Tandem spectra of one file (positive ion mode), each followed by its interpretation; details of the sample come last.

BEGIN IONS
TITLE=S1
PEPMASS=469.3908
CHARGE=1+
57.0709 293 C4H9+
67.0550 149 C5H7+
69.0707 180 C5H9+
71.0864 320 C5H11+
81.0706 247 C6H9+
85.1019 172 C6H13+
95.0862 268 C7H11+
99.0447 168 C5H7O2+
101.0603 147 C5H9O2+
109.1019 173 C8H13+
111.0446 172 C6H7O2+
129.0551 180 C6H9O3+
161.0298 248
376.3189 541
390.3346 999
391.3577 190 C26H47O2+
415.3571 333 C28H47O2+
433.3684 350 C28H49O3+
END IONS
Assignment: Best formula C28H52O5 as [M+H]+; not identified further. tR 6.6 min.

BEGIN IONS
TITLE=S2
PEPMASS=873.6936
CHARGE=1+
67.0551 328 C5H7+
69.0707 320 C5H9+
71.0863 264 C5H11+
81.0706 626 C6H9+
83.0863 298 C6H11+
88.1128 455
93.0706 290 C7H9+
95.0861 603 C7H11+
107.0862 289 C8H11+
109.1017 378 C8H13+
159.1172 517 C12H15+
277.2167 276
363.2507 363 C20H36NaO4+
367.3364 697
368.3392 380
399.3627 469
405.3115 312
873.6943 999 C55H94NaO6+ (precursor)
END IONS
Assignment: Best ion formula, uncertain: C55H94NaO6+. tR 15.7 min.

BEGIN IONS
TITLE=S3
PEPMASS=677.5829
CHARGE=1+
59.0612 70 C2H7N2+
82.0659 163 C5H8N+
100.0765 83 C5H10NO+
145.0976 999 C6H13N2O2+
313.2751 69 C19H37O3+
363.3020 91 C22H39N2O2+
381.3128 412 C22H41N2O3+
399.3215 143 C22H43N2O4+
677.5847 137 C41H77N2O5+ (precursor)
END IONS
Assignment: The ion is C41H77N2O5+. This ion alone may not settle the call. Estimated probability 0.93. tR 13.4 min.

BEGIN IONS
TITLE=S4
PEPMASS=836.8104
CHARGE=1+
59.0613 53
67.0551 96
69.0707 367
71.0864 722 C5H11+
81.0708 105 C6H9+
83.0864 298 C6H11+
85.1020 520 C6H13+
91.9287 165
91.9348 65
95.0862 164 C7H11+
97.1020 202 C7H13+
111.1172 59 C8H15+
184.0736 316
537.5269 608 C35H69O3+
538.5267 167
563.5411 999 C37H71O3+
564.5415 166
577.5178 196
END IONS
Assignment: Level 3: C53H102O5 | [M+NH4]+ | TG O-50:1 or isomer. Only the total of carbons and double bonds is known. tR 17.3 min.

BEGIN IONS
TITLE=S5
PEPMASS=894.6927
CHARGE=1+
86.0972 200 C5H12N+
125.0004 100 C2H6O4P+
184.0737 999
894.7016 121 C52H97NO8P+ (precursor)
END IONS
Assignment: Ion C52H97NO8P+, likely [M+H]+ of C52H96NO8P; structure open. Likely class: Glycerophospholipids. Estimated probability 0.98. tR 14.6 min.

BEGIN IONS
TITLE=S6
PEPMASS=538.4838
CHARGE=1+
59.0613 242
73.0291 136 C3H5O2+
83.0859 43 C6H11+
85.0291 999 C4H5O2+
88.1128 85 C5H14N+
89.0604 49
91.9334 44
97.1021 42 C7H13+
481.4280 41 C30H57O4+
488.0541 41
538.4877 479 C33H64NO4+ (precursor)
END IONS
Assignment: The ion is C33H64NO4+. Likely class: Fatty Acyls. Estimated probability 0.99. tR 10.0 min.

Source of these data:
Organism: Homo sapiens
Instrument: Q-Exactive
Preparation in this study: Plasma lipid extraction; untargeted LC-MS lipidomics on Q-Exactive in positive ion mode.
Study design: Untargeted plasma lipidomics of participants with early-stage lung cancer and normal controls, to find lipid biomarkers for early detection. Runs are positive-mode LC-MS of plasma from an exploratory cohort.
Method: positive mode LC-MS, Q-Exactive
Clinical group: normal control
Material: plasma
Project: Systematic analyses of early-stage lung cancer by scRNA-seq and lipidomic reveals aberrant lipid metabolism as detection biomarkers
